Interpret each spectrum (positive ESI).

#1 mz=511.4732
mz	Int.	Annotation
265.252	999	C18H33O+
229.217	880	C14H29O2+
247.242	514	C18H31+
135.117	412	C10H15+
163.149	289	C12H19+
266.255	248
109.101	239	C8H13+
97.102	230	C7H13+
167.144	187	C11H19O+
95.085	175	C7H11+
121.102	165	C9H13+
139.113	163	C9H15O+
181.161	161
230.224	155
85.101	150	C6H13+
149.134	123
125.095	119
83.085	116
211.207	115	C14H27O+
153.128	111	C10H17O+
123.117	110	C9H15+
69.070	97	C5H9+
71.086	94	C5H11+
248.245	94
81.073	89
177.165	87
107.085	86
205.198	82
Annotation?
Composition C32H63O4+; not identified further. Class: Fatty Acyls. It comes off at 647 s.

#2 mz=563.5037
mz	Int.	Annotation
263.238	999	C18H31O+
245.226	859	C18H29+
109.102	632	C8H13+
284.296	497
548.541	491
175.150	420
163.149	410	C12H19+
149.134	409
161.131	402
135.119	388
97.101	381	C7H13+
147.118	364	C11H15+
119.086	363	C9H11+
165.129	349
265.254	335	C18H33O+
107.086	333	C8H11+
121.101	297	C9H13+
95.086	282	C7H11+
111.117	268	C8H15+
247.243	268	C18H31+
83.085	255	C6H11+
93.071	252
81.069	240	C6H9+
133.102	238	C10H13+
179.145	223
165.163	220	C12H21+
264.241	210
266.286	208
What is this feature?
Composition C36H67O4+; not identified further. Class: Fatty Acyls. It comes off at 652 s.

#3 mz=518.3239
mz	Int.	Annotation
184.074	999	C5H15NO4P+
104.107	299	C5H14NO+
518.322	236	C26H49NO7P+ precursor
396.194	123
515.310	119
311.128	113	C12H24O7P+
515.806	101
185.076	93
500.316	79	C26H47NO6P+
220.872	70
86.096	67	C5H12N+
516.309	60
166.063	60	C5H13NO3P+
125.001	51	C2H6O4P+
258.114	45	C15H16NO3+
Identity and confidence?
lysophosphatidylcholine; LPC 18:3; C26H48NO7P; [M+H]+. It comes off at 360 s.

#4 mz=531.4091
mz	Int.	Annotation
105.001	999	C3H5O2S+
345.210	145	C18H33O4S+
262.253	114
85.102	92	C6H13+
177.021	71	C6H9O4S+
73.029	69	C3H5O2+
106.002	55
71.087	53
273.186	52	C18H25O2+
106.996	47
123.012	39
280.264	33
99.119	29
159.010	29
111.116	28
346.213	22
184.889	22
113.133	22
What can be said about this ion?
C30H59O5S+; most likely C30H58O5S as [M+H]+. No structure assigned. Class: Carboxylic acids and derivatives. It comes off at 590 s.
Structure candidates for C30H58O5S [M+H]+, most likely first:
- Didodecyl 3,3'-sulphinylbispropionate, CCCCCCCCCCCCOC(=O)CC[S+]([O-])CCC(=O)OCCCCCCCCCCCC, p=44%
- CCCCCCCCCCCCOC(=O)CCSCCC(=O)OCCCCCCC(O)CCCCC, p=4%
- CCCCCCCCCCCCOC(=O)CCSCC(O)C(=O)OCCCCCCCCCCCC, p=3%
- CCCCCCCCCCCCOC(=O)CCSCCC(=O)OCCCCCCCCCCCCO (in silico), p=3%
- none of these, p=46%

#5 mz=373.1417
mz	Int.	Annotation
355.131	999	C20H15N6O+
212.083	630	C12H10N3O+
144.056	259	C8H6N3+
169.052	217	C9H5N4+
356.134	188
146.060	186	C9H8NO+
313.109	174	C19H13N4O+
187.088	157	C11H11N2O+
271.098	140	C17H11N4+
213.085	101
288.125	91	C17H14N5+
185.073	50
168.057	46	C10H6N3+
314.113	43
170.061	42	C11H8NO+
256.074	39
167.062	36
195.055	31
169.075	29
373.141	28	C20H17N6O2+ precursor
142.065	27
357.136	25
145.061	24
272.102	24
147.064	23
184.088	21
Which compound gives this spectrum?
C20H17N6O2+; most likely C20H16N6O2 as [M+H]+. No structure assigned. It comes off at 289 s.
Structure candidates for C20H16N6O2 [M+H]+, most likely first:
- Cc1cc(C#N)cc(CO)c1Oc1cc(N)nc(Nc2ccc(C#N)cc2)n1 (in silico), p=23%
- none of these, p=77%

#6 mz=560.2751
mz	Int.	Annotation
247.111	999
201.086	224	C6H11N5O3+•
173.092	161	C7H13N2O3+
248.114	103
70.066	101	C4H8N+
86.097	98	C5H12N+
183.077	61	C8H11N2O3+
249.109	47	C9H17N2O6+
155.083	37
314.168	26
202.094	24
229.151	20
Annotation?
Composition C24H42N5O8S+; not identified further. Class: Polypeptides. It comes off at 185 s.

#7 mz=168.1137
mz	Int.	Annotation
95.060	999	C5H7N2+
152.068	781
127.073	495
110.047	213	C5H6N2O+•
85.052	177
112.088	174	C5H10N3+
96.066	89
83.061	55	C4H7N2+
109.076	54	C6H9N2+
166.072	37
68.024	29
153.069	22
What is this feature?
C8H14N3O+; most likely C8H13N3O as [M+H]+. No structure assigned. It comes off at 19 s.

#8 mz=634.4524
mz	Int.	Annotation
339.220	999	C22H29NO2+•
357.232	480
247.205	433
133.086	382	C6H13O3+
291.232	355	C19H31O2+
321.210	243	C22H27NO+•
89.060	229	C4H9O2+
617.426	175	C33H61O10+
177.113	160	C8H17O4+
165.090	129
634.450	93	C33H64NO10+ precursor
248.210	91
292.235	85
335.261	73
209.118	70	C12H17O3+
375.236	63
121.064	62	C8H9O+
147.082	61
618.427	61
90.062	48
149.097	45	C10H13O+
163.113	41	C11H15O+
135.081	39
332.101	36
491.284	34
297.172	34
211.129	33
265.169	33
Which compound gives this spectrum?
Composition C33H64NO10+; not identified further. It comes off at 420 s.

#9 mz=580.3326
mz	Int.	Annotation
268.150	999	C13H22N3OS+
197.075	909	C9H13N2OS+
171.096	532	C8H15N2S+
140.053	465	C7H10NS+
250.160	443
296.144	330
285.197	321	C18H25N2O+
410.246	173	C24H32N3O3+
269.152	149
392.234	117	C24H30N3O2+
198.078	95
286.199	95
375.206	87
251.161	85
141.057	84
297.145	82
411.245	79
270.147	58
120.081	53	C8H10N+
195.060	52
172.099	52
580.329	44	C32H46N5O3S+ precursor
347.212	32
199.073	31
266.134	29
458.221	26
169.083	23
376.215	22
Best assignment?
C32H46N5O3S+; most likely C32H45N5O3S as [M+H]+. No structure assigned. Class: Carboxylic acids and derivatives. It comes off at 304 s.
Structure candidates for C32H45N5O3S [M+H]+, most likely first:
- CC(C)c1nc(CN(C)C(=O)NC(C(=O)NC(Cc2ccccc2)CC(O)C(N)Cc2ccccc2)C(C)C)cs1, p=60%
- none of these, p=40%

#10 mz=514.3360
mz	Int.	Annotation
280.152	999
389.241	616
281.155	186
390.244	175
117.070	84	C9H9+
124.112	53	C8H14N+
106.065	50	C7H8N+
260.145	28
391.247	23
514.334	21	C29H42F2N5O+ precursor
Annotation?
[M+H]+ of Maraviroc (C29H41F2N5O); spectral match. Cc1nnc(C(C)C)n1C1CC2CCC(C1)N2CCC(NC(=O)C1CCC(F)(F)CC1)c1ccccc1. It comes off at 230 s.

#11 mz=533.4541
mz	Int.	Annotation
533.455	999	C32H62NaO4+ precursor
305.246	69	C18H34NaO2+
251.197	28
121.101	23	C9H13+
282.278	16
265.248	14
149.134	13	C11H17+
318.794	13
531.488	13
181.159	11	C12H21O+
111.116	10	C8H15+
109.101	10	C8H13+
264.269	10
306.249	9
What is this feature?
C32H62NaO4+; most likely C32H62O4 as [M+Na]+. No structure assigned. Class: Fatty Acyls. This ion alone may not settle the call. It comes off at 647 s.

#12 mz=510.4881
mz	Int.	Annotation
236.238	999	C16H30N+
264.270	773	C18H34N+
237.241	196
265.273	162
254.249	137	C16H32NO+
282.280	123	C18H36NO+
224.237	114	C15H30N+
252.269	64	C17H34N+
208.207	42	C14H26N+
225.242	34
255.252	34
493.480	29
492.477	25
283.281	24
253.273	20
Best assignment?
Fragments are those of a ceramide. Mass fits Cer 32:1;O2, C32H63NO3, as [M+H]+. It comes off at 600 s.

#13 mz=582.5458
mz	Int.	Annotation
264.269	999	C18H34N+
265.272	219
252.270	135	C17H34N+
282.280	109	C18H36NO+
564.536	57	C36H70NO3+
528.515	44	C36H66NO+
546.524	36
283.284	33
516.512	33
253.272	29
565.542	23
Which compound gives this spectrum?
Lipid Cer 36:1;O3 (C36H71NO4, [M+H]+); chains and positions are not fixed. It comes off at 570 s.

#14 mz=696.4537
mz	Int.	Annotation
221.155	999	C14H21O2+
177.128	790	C12H17O+
133.086	677	C6H13O3+
89.060	447	C4H9O2+
696.450	290	C34H66NO13+ precursor
121.066	238	C8H9O+
265.178	230
165.092	197	C10H13O2+
222.159	158
679.426	156	C34H63O13+
203.139	144
167.109	132
357.147	116
Which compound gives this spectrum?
C34H66NO13+; most likely C34H62O13 as [M+NH4]+. No structure assigned. Class: Benzene and substituted derivatives. It comes off at 337 s.
Structure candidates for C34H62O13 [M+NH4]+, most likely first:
- CC(C)(C)c1ccc(OCCOCCOCCOCCOCCOCCOCCOCCOCCOCCOCCOCCO)cc1 (in silico), p=20%
- Cc1ccc(C(C)C)c(OCCOCCOCCOCCOCCOCCOCCOCCOCCOCCOCCOCCO)c1, p=6%
- none of these, p=74%

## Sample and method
Sample origin: Homo sapiens
MS platform: maXis
Preparation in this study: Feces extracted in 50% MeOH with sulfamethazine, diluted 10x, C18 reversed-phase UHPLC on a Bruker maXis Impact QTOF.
Sample: method: C18 RP-UHPLC, Bruker maXis Impact; clinical group: HIV infection with opioid and methamphetamine addiction; material: feces; treatment: with buffer; extract: 50% methanol
Data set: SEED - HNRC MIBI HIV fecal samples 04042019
